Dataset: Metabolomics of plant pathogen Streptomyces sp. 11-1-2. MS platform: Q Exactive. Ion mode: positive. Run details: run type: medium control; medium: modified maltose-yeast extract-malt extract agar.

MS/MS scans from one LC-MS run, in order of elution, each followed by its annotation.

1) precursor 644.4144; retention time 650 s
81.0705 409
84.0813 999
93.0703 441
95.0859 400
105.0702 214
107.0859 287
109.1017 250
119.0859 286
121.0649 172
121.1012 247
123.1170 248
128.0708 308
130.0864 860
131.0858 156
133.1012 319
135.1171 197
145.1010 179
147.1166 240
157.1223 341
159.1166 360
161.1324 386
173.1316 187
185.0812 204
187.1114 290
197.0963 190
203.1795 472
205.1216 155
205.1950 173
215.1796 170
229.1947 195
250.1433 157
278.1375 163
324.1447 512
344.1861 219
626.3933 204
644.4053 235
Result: Composition C37H58NO8+; not identified further.
Fragment ions: 81.0705 C6H9+; 84.0813 C5H10N+; 93.0703 C7H9+; 95.0859 C7H11+; 105.0702 C8H9+; 107.0859 C8H11+; 109.1017 C8H13+; 119.0859 C9H11+; 121.0649 C8H9O+; 121.1012 C9H13+; 123.1170 C9H15+; 128.0708 C6H10NO2+; 130.0864 C6H12NO2+; 131.0858 C10H11+; 133.1012 C10H13+; 135.1171 C10H15+; 145.1010 C11H13+; 147.1166 C11H15+; 157.1223 C9H17O2+; 159.1166 C12H15+; 161.1324 C12H17+; 185.0812 C9H13O4+; 187.1114 C13H15O+; 197.0963 C14H13O+; 203.1795 C15H23+; 205.1216 C13H17O2+; 205.1950 C15H25+; 215.1796 C16H23+; 229.1947 C17H25+; 250.1433 C14H20NO3+; 324.1447 C16H22NO6+; 344.1861 C20H26NO4+

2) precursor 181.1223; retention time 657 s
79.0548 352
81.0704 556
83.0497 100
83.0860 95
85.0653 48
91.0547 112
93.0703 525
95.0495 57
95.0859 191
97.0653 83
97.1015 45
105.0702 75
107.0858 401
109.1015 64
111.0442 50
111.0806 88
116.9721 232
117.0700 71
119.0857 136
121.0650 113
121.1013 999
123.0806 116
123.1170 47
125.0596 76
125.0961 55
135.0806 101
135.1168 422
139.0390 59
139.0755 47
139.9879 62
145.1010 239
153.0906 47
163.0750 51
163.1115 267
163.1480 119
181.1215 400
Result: Composition C11H17O2+; not identified further.
Fragment ions: 79.0548 C6H7+ loss of C5H10O2; 81.0704 C6H9+ loss of C5H8O2; 83.0497 C5H7O+ loss of C6H10O; 83.0860 C6H11+ loss of C5H6O2; 85.0653 C5H9O+ loss of C6H8O; 91.0547 C7H7+ loss of C4H10O2; 93.0703 C7H9+ loss of C4H8O2; 95.0495 C6H7O+ loss of C5H10O; 95.0859 C7H11+ loss of C4H6O2; 97.0653 C6H9O+ loss of C5H8O; 97.1015 C7H13+ loss of C4H4O2; 105.0702 C8H9+ loss of C3H8O2; 107.0858 C8H11+ loss of C3H6O2; 109.1015 C8H13+ loss of C3H4O2; 111.0442 C6H7O2+ loss of C5H10; 111.0806 C7H11O+ loss of C4H6O; 117.0700 C9H9+ loss of C2H8O2; 119.0857 C9H11+ loss of C2H6O2; 121.0650 C8H9O+ loss of C3H8O; 121.1013 C9H13+ loss of C2H4O2; 123.0806 C8H11O+ loss of C3H6O; 123.1170 C9H15+ loss of C2H2O2; 125.0596 C7H9O2+ loss of C4H8; 125.0961 C8H13O+ loss of C3H4O; 135.0806 C9H11O+ loss of C2H6O; 135.1168 C10H15+ loss of CH2O2; 139.0755 C8H11O2+ loss of C3H6; 145.1010 C11H13+ loss of 2 H2O; 153.0906 C9H13O2+ loss of C2H4; 163.1115 C11H15O+ loss of H2O; 181.1215 precursor

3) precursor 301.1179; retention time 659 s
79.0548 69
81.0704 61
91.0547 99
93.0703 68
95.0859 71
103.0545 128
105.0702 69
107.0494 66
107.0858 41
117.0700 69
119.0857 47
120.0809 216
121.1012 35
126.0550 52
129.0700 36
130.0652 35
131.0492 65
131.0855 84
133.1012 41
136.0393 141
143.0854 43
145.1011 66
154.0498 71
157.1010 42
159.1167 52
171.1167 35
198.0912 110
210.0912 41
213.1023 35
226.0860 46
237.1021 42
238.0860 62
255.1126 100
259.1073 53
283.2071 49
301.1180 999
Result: Ion C16H17N2O4+, likely [M+H]+ of C16H16N2O4; structure open. Likely class: Carboxylic acids and derivatives.
Fragment ions: 79.0548 C6H7+; 81.0704 C6H9+; 91.0547 C7H7+; 93.0703 C7H9+; 95.0859 C7H11+; 103.0545 C8H7+ loss of C8H10N2O4; 105.0702 C8H9+ loss of C8H8N2O4; 107.0494 C7H7O+ loss of C9H10N2O3; 107.0858 C8H11+ loss of C8H6N2O4; 117.0700 C9H9+ loss of C7H8N2O4; 119.0857 C9H11+ loss of C7H6N2O4; 120.0809 C8H10N+ loss of C8H7NO4; 121.1012 C9H13+ loss of C7H4N2O4; 126.0550 C6H8NO2+ loss of C10H9NO2; 129.0700 C10H9+ loss of C6H8N2O4; 130.0652 C9H8N+ loss of C7H9NO4; 131.0492 C9H7O+ loss of C7H10N2O3; 131.0855 C10H11+ loss of C6H6N2O4; 133.1012 C10H13+ loss of C6H4N2O4; 136.0393 C7H6NO2+ loss of C9H11NO2; 143.0854 C11H11+ loss of C5H6N2O4; 145.1011 C11H13+ loss of C5H4N2O4; 154.0498 C7H8NO3+ loss of C9H9NO; 157.1010 C12H13+ loss of C4H4N2O4; 159.1167 C12H15+ loss of C4H2N2O4; 171.1167 C13H15+ loss of C3H2N2O4; 198.0912 C13H12NO+ loss of C3H5NO3; 210.0912 C14H12NO+ loss of C2H5NO3; 213.1023 C13H13N2O+ loss of C3H4O3; 226.0860 C14H12NO2+ loss of C2H5NO2; 237.1021 C15H13N2O+ loss of CH2O2 + H2O; 238.0860 C15H12NO2+ loss of CH5NO2; 255.1126 C15H15N2O2+ loss of CH2O2; 259.1073 C14H15N2O3+ loss of C2H2O; 301.1180 precursor

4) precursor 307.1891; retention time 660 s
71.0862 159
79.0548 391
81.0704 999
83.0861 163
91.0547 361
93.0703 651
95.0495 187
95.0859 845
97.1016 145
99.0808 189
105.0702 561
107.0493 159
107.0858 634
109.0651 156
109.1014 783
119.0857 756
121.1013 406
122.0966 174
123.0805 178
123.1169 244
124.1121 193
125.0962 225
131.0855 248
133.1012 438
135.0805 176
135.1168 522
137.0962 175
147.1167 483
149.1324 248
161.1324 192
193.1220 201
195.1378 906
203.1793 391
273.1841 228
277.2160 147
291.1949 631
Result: Composition C18H27O4+; not identified further.
Fragment ions: 71.0862 C5H11+; 79.0548 C6H7+; 81.0704 C6H9+; 83.0861 C6H11+; 91.0547 C7H7+; 93.0703 C7H9+; 95.0495 C6H7O+; 95.0859 C7H11+; 97.1016 C7H13+; 99.0808 C6H11O+; 105.0702 C8H9+; 107.0493 C7H7O+; 107.0858 C8H11+; 109.0651 C7H9O+ loss of C11H18O3; 109.1014 C8H13+ loss of C10H14O4; 119.0857 C9H11+ loss of C9H16O4; 121.1013 C9H13+ loss of C9H14O4; 123.0805 C8H11O+ loss of C10H16O3; 123.1169 C9H15+ loss of C9H12O4; 125.0962 C8H13O+ loss of C10H14O3; 131.0855 C10H11+ loss of C8H16O4; 133.1012 C10H13+ loss of C8H14O4; 135.0805 C9H11O+ loss of C9H16O3; 135.1168 C10H15+ loss of C8H12O4; 137.0962 C9H13O+ loss of C9H14O3; 147.1167 C11H15+ loss of C7H12O4; 149.1324 C11H17+ loss of C7H10O4; 161.1324 C12H17+ loss of C6H10O4; 193.1220 C12H17O2+ loss of C6H10O2; 195.1378 C12H19O2+ loss of C6H8O2; 203.1793 C15H23+ loss of C3H4O4

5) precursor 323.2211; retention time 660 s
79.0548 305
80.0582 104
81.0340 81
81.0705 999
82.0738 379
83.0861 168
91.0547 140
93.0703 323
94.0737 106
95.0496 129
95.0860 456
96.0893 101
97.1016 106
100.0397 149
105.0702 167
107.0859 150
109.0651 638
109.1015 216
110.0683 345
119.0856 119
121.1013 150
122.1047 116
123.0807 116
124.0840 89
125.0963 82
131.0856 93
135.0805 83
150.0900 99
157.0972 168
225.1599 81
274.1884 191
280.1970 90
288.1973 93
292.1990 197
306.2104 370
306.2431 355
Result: Composition C19H31O4+; not identified further.
Fragment ions: 79.0548 C6H7+; 81.0340 C5H5O+; 81.0705 C6H9+; 83.0861 C6H11+; 91.0547 C7H7+; 93.0703 C7H9+; 95.0496 C6H7O+; 95.0860 C7H11+; 97.1016 C7H13+; 105.0702 C8H9+; 107.0859 C8H11+; 109.0651 C7H9O+; 109.1015 C8H13+; 119.0856 C9H11+; 121.1013 C9H13+; 123.0807 C8H11O+; 125.0963 C8H13O+ loss of C11H18O3; 131.0856 C10H11+ loss of C9H20O4; 135.0805 C9H11O+ loss of C10H20O3

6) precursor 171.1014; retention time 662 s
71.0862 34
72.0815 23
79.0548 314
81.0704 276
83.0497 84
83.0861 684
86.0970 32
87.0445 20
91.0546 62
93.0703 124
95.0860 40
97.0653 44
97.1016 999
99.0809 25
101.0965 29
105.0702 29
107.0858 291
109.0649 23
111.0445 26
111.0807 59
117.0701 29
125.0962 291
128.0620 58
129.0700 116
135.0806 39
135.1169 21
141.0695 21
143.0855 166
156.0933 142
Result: Composition C9H15O3+; not identified further.
Fragment ions: 79.0548 C6H7+ loss of C3H8O3; 81.0704 C6H9+ loss of C3H6O3; 83.0497 C5H7O+ loss of C4H8O2; 83.0861 C6H11+ loss of C3H4O3; 91.0546 C7H7+ loss of C2H8O3; 93.0703 C7H9+ loss of C2H6O3; 97.0653 C6H9O+ loss of C3H6O2; 97.1016 C7H13+ loss of C2H2O3; 107.0858 C8H11+ loss of CH2O2 + H2O; 111.0807 C7H11O+ loss of C2H4O2; 125.0962 C8H13O+ loss of CH2O2

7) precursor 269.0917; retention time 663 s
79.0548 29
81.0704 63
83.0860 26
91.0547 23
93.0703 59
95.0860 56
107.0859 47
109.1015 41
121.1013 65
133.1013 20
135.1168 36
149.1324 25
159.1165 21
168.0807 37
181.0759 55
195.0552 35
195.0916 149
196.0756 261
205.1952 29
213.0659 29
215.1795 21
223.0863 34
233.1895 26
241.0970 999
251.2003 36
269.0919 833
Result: Composition C15H13N2O3+; not identified further.
Fragment ions: 93.0703 C7H9+ loss of C8H4N2O3; 181.0759 C12H9N2+ loss of C3H4O3; 195.0916 C13H11N2+ loss of C2H2O3; 196.0756 C13H10NO+ loss of C2H3NO2; 241.0970 C14H13N2O2+ loss of CO; 269.0919 precursor

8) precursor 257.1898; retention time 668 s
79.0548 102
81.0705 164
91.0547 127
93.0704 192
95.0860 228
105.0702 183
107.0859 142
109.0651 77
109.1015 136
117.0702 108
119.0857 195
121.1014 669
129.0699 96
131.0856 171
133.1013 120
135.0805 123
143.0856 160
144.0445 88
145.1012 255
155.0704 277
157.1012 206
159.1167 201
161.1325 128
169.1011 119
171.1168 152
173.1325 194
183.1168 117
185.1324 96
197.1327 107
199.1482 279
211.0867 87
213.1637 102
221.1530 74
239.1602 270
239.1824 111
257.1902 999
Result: Composition C18H25O+; not identified further. Likely class: Prenol lipids.
Fragment ions: 79.0548 C6H7+ loss of C12H18O; 81.0705 C6H9+ loss of C12H16O; 91.0547 C7H7+ loss of C11H18O; 93.0704 C7H9+ loss of C11H16O; 95.0860 C7H11+ loss of C11H14O; 105.0702 C8H9+ loss of C10H16O; 107.0859 C8H11+ loss of C10H14O; 109.0651 C7H9O+ loss of C11H16; 109.1015 C8H13+ loss of C10H12O; 117.0702 C9H9+ loss of C9H16O; 119.0857 C9H11+ loss of C9H14O; 121.1014 C9H13+ loss of C9H12O; 129.0699 C10H9+ loss of C8H16O; 131.0856 C10H11+ loss of C8H14O; 133.1013 C10H13+ loss of C8H12O; 135.0805 C9H11O+ loss of C9H14; 143.0856 C11H11+ loss of C7H14O; 145.1012 C11H13+ loss of C7H12O; 157.1012 C12H13+ loss of C6H12O; 159.1167 C12H15+ loss of C6H10O; 161.1325 C12H17+ loss of C6H8O; 169.1011 C13H13+ loss of C5H12O; 171.1168 C13H15+ loss of C5H10O; 173.1325 C13H17+ loss of C5H8O; 183.1168 C14H15+ loss of C4H10O; 185.1324 C14H17+ loss of C4H8O; 197.1327 C15H17+ loss of C3H8O; 199.1482 C15H19+ loss of C3H6O; 213.1637 C16H21+ loss of C2H4O; 257.1902 precursor

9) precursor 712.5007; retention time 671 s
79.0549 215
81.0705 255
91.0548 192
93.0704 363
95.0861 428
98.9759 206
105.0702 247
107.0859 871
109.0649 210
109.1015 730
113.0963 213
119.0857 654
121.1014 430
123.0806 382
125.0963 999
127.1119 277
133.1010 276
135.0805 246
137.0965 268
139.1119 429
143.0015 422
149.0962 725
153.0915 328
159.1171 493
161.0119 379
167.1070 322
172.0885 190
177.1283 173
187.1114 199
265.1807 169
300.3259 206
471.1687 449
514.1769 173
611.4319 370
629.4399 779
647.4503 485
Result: Composition C39H70NO10+; not identified further.
Fragment ions: 79.0549 C6H7+; 81.0705 C6H9+; 91.0548 C7H7+; 93.0704 C7H9+; 95.0861 C7H11+; 105.0702 C8H9+; 107.0859 C8H11+; 109.0649 C7H9O+; 109.1015 C8H13+; 113.0963 C7H13O+; 119.0857 C9H11+; 121.1014 C9H13+; 123.0806 C8H11O+; 125.0963 C8H13O+; 127.1119 C8H15O+; 133.1010 C10H13+; 135.0805 C9H11O+; 137.0965 C9H13O+; 139.1119 C9H15O+; 149.0962 C10H13O+; 153.0915 C9H13O2+; 159.1171 C12H15+; 167.1070 C10H15O2+; 172.0885 C12H12O+•; 177.1283 C12H17O+; 187.1114 C13H15O+; 265.1807 C16H25O3+; 300.3259 C19H42NO+; 611.4319 C38H59O6+ loss of CH11NO4

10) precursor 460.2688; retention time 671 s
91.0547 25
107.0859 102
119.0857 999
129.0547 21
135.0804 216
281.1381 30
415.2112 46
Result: Level 4: C26H38NO6+.
Fragment ions: 107.0859 C8H11+; 119.0857 C9H11+; 135.0804 C9H11O+; 415.2112 C24H31O6+ loss of C2H7N

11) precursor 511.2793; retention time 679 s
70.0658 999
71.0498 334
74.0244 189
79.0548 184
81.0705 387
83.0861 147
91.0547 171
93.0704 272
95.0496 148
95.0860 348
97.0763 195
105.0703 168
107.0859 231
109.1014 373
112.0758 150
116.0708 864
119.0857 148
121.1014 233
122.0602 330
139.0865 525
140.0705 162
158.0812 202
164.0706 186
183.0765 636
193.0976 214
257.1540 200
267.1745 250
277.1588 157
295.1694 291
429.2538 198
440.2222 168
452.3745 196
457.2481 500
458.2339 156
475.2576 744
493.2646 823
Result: Ion C29H39N2O6+, likely [M+H]+ of C29H38N2O6; structure open.
Fragment ions: 70.0658 C4H8N+; 71.0498 C4H7O+; 74.0244 C2H4NO2+; 79.0548 C6H7+; 81.0705 C6H9+; 83.0861 C6H11+; 91.0547 C7H7+; 93.0704 C7H9+; 95.0496 C6H7O+; 95.0860 C7H11+; 97.0763 C5H9N2+; 105.0703 C8H9+; 107.0859 C8H11+; 109.1014 C8H13+; 112.0758 C6H10NO+; 116.0708 C5H10NO2+; 119.0857 C9H11+; 121.1014 C9H13+; 122.0602 C7H8NO+; 139.0865 C7H11N2O+; 140.0705 C7H10NO2+; 158.0812 C7H12NO3+; 164.0706 C9H10NO2+; 183.0765 C8H11N2O3+; 193.0976 C10H13N2O2+; 257.1540 C17H21O2+; 267.1745 C19H23O+; 277.1588 C20H21O+; 295.1694 C20H23O2+; 429.2538 C28H33N2O2+ loss of CH6O4; 440.2222 C29H30NO3+ loss of H9NO3; 457.2481 C29H33N2O3+ loss of 3 H2O; 458.2339 C29H32NO4+ loss of 2 H2O + NH3

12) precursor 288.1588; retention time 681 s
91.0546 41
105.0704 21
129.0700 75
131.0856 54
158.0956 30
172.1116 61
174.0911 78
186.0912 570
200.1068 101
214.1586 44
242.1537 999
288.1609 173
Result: Ion C17H22NO3+, likely [M+H]+ of C17H21NO3; structure open. Likely class: Carboxylic acids and derivatives.
Fragment ions: 91.0546 C7H7+ loss of C10H15NO3; 129.0700 C10H9+ loss of C7H13NO3; 131.0856 C10H11+ loss of C7H11NO3; 172.1116 C12H14N+ loss of C5H8O3; 174.0911 C11H12NO+ loss of C6H10O2; 186.0912 C12H12NO+ loss of C5H10O2; 200.1068 C13H14NO+ loss of C4H8O2; 214.1586 C15H20N+ loss of C2H2O3; 242.1537 C16H20NO+ loss of CH2O2; 288.1609 precursor

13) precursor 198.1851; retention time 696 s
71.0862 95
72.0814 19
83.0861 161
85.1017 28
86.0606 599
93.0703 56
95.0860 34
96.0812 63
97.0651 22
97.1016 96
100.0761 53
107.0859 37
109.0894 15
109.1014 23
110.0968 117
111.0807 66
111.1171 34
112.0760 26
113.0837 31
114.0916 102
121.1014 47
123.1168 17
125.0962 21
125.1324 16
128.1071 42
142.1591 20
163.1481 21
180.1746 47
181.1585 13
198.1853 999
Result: Ion C12H24NO+, likely [M+H]+ of C12H23NO; structure open.
Fragment ions: 71.0862 C5H11+ loss of C7H13NO; 83.0861 C6H11+ loss of C6H13NO; 85.1017 C6H13+ loss of C6H11NO; 86.0606 C4H8NO+ loss of C8H16; 93.0703 C7H9+ loss of C5H15NO; 95.0860 C7H11+ loss of C5H13NO; 96.0812 C6H10N+ loss of C6H14O; 97.1016 C7H13+ loss of C5H11NO; 100.0761 C5H10NO+ loss of C7H14; 107.0859 C8H11+ loss of C4H13NO; 110.0968 C7H12N+ loss of C5H12O; 111.0807 C7H11O+ loss of C5H13N; 111.1171 C8H15+ loss of C4H9NO; 112.0760 C6H10NO+ loss of C6H14; 114.0916 C6H12NO+ loss of C6H12; 121.1014 C9H13+ loss of C3H11NO; 128.1071 C7H14NO+ loss of C5H10; 180.1746 C12H22N+ loss of H2O; 198.1853 precursor

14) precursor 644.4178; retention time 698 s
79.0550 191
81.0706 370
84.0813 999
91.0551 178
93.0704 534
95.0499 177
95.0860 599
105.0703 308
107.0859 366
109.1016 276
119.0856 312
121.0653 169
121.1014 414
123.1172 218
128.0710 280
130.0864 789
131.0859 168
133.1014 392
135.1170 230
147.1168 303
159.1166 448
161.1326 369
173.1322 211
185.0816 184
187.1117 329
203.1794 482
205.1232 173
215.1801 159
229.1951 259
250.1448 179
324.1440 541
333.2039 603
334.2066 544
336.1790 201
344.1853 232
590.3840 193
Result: Composition C37H58NO8+; not identified further.
Fragment ions: 79.0550 C6H7+; 81.0706 C6H9+; 84.0813 C5H10N+; 91.0551 C7H7+; 93.0704 C7H9+; 95.0499 C6H7O+; 95.0860 C7H11+; 105.0703 C8H9+; 107.0859 C8H11+; 109.1016 C8H13+; 119.0856 C9H11+; 121.0653 C8H9O+; 121.1014 C9H13+; 123.1172 C9H15+; 128.0710 C6H10NO2+; 130.0864 C6H12NO2+; 131.0859 C10H11+; 133.1014 C10H13+; 135.1170 C10H15+; 147.1168 C11H15+; 159.1166 C12H15+; 161.1326 C12H17+; 173.1322 C13H17+; 185.0816 C9H13O4+; 187.1117 C13H15O+; 203.1794 C15H23+; 205.1232 C13H17O2+; 215.1801 C16H23+; 229.1951 C17H25+; 250.1448 C14H20NO3+; 324.1440 C16H22NO6+; 344.1853 C20H26NO4+; 590.3840 C37H52NO5+ loss of 3 H2O

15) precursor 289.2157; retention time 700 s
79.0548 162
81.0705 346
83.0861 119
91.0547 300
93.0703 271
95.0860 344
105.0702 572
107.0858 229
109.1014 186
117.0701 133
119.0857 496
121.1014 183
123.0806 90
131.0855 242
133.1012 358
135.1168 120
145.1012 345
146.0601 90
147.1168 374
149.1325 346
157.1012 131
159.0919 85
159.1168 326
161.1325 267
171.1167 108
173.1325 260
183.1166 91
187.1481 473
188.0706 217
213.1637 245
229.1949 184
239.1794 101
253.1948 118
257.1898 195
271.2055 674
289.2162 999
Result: Composition C19H29O2+; not identified further.
Fragment ions: 79.0548 C6H7+; 81.0705 C6H9+; 83.0861 C6H11+; 91.0547 C7H7+ loss of C12H22O2; 93.0703 C7H9+ loss of C12H20O2; 95.0860 C7H11+ loss of C12H18O2; 105.0702 C8H9+ loss of C11H20O2; 107.0858 C8H11+ loss of C11H18O2; 109.1014 C8H13+ loss of C11H16O2; 117.0701 C9H9+ loss of C10H20O2; 119.0857 C9H11+ loss of C10H18O2; 121.1014 C9H13+ loss of C10H16O2; 123.0806 C8H11O+ loss of C11H18O; 131.0855 C10H11+ loss of C9H18O2; 133.1012 C10H13+ loss of C9H16O2; 135.1168 C10H15+ loss of C9H14O2; 145.1012 C11H13+ loss of C8H16O2; 147.1168 C11H15+ loss of C8H14O2; 149.1325 C11H17+ loss of C8H12O2; 157.1012 C12H13+ loss of C7H16O2; 159.1168 C12H15+ loss of C7H14O2; 161.1325 C12H17+ loss of C7H12O2; 171.1167 C13H15+ loss of C6H14O2; 173.1325 C13H17+ loss of C6H12O2; 187.1481 C14H19+ loss of C5H10O2; 213.1637 C16H21+ loss of C3H8O2; 229.1949 C17H25+ loss of C2H4O2; 239.1794 C18H23+ loss of CH6O2; 253.1948 C19H25+ loss of 2 H2O; 257.1898 C18H25O+ loss of CH4O; 271.2055 C19H27O+ loss of H2O; 289.2162 precursor

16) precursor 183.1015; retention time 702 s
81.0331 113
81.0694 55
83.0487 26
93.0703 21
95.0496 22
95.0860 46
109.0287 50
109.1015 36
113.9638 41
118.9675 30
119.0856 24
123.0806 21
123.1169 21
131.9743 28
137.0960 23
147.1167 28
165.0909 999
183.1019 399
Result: Ion C10H15O3+, likely [M+H]+ of C10H14O3; structure open.
Fragment ions: 81.0331 C5H5O+ loss of C5H10O2; 81.0694 C6H9+ loss of C4H6O3; 95.0860 C7H11+ loss of C3H4O3; 109.0287 C6H5O2+ loss of C4H10O; 165.0909 C10H13O2+ loss of H2O; 183.1019 precursor

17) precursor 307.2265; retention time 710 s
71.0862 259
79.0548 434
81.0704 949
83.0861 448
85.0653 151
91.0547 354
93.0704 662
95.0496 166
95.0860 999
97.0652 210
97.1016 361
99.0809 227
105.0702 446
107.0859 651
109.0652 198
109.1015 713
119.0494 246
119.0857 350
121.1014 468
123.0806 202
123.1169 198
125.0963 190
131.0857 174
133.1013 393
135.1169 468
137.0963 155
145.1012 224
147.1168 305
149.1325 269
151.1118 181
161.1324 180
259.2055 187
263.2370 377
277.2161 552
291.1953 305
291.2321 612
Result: Composition C19H31O3+; not identified further.
Fragment ions: 71.0862 C5H11+; 79.0548 C6H7+; 81.0704 C6H9+; 83.0861 C6H11+; 85.0653 C5H9O+; 91.0547 C7H7+; 93.0704 C7H9+; 95.0496 C6H7O+; 95.0860 C7H11+; 97.0652 C6H9O+; 97.1016 C7H13+; 99.0809 C6H11O+; 105.0702 C8H9+; 107.0859 C8H11+; 109.0652 C7H9O+ loss of C12H22O2; 109.1015 C8H13+ loss of C11H18O3; 119.0494 C8H7O+ loss of C11H24O2; 119.0857 C9H11+ loss of C10H20O3; 121.1014 C9H13+ loss of C10H18O3; 123.0806 C8H11O+ loss of C11H20O2; 123.1169 C9H15+ loss of C10H16O3; 125.0963 C8H13O+ loss of C11H18O2; 131.0857 C10H11+ loss of C9H20O3; 133.1013 C10H13+ loss of C9H18O3; 135.1169 C10H15+ loss of C9H16O3; 137.0963 C9H13O+ loss of C10H18O2; 145.1012 C11H13+ loss of C8H18O3; 147.1168 C11H15+ loss of C8H16O3; 149.1325 C11H17+ loss of C8H14O3; 151.1118 C10H15O+ loss of C9H16O2; 161.1324 C12H17+ loss of C7H14O3; 259.2055 C18H27O+ loss of CH4O2; 263.2370 C18H31O+ loss of CO2; 277.2161 C18H29O2+ loss of CH2O; 291.1953 C18H27O3+ loss of CH4

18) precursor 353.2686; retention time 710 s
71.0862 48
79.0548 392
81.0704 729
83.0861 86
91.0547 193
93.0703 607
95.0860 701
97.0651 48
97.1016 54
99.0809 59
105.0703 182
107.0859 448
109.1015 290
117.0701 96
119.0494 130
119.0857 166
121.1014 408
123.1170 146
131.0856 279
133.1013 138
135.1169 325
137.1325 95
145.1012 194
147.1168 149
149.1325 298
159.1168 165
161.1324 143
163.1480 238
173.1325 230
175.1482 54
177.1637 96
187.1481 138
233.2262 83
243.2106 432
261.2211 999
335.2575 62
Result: [M+H]+ of MG 18:3, C21H36O4.
Fragment ions: 71.0862 C5H11+; 79.0548 C6H7+; 81.0704 C6H9+; 83.0861 C6H11+; 91.0547 C7H7+; 93.0703 C7H9+; 95.0860 C7H11+; 97.0651 C6H9O+; 97.1016 C7H13+; 99.0809 C6H11O+; 105.0703 C8H9+; 107.0859 C8H11+; 109.1015 C8H13+; 117.0701 C9H9+; 119.0494 C8H7O+; 119.0857 C9H11+; 121.1014 C9H13+; 123.1170 C9H15+; 131.0856 C10H11+; 133.1013 C10H13+; 135.1169 C10H15+; 137.1325 C10H17+; 145.1012 C11H13+; 147.1168 C11H15+; 149.1325 C11H17+; 159.1168 C12H15+ loss of C9H22O4; 161.1324 C12H17+ loss of C9H20O4; 163.1480 C12H19+ loss of C9H18O4; 173.1325 C13H17+ loss of C8H20O4; 175.1482 C13H19+ loss of C8H18O4; 177.1637 C13H21+ loss of C8H16O4; 187.1481 C14H19+ loss of C7H18O4; 233.2262 C17H29+ loss of C4H8O4; 243.2106 C18H27+ loss of C3H10O4; 261.2211 C18H29O+ loss of C3H8O3; 335.2575 C21H35O3+ loss of H2O
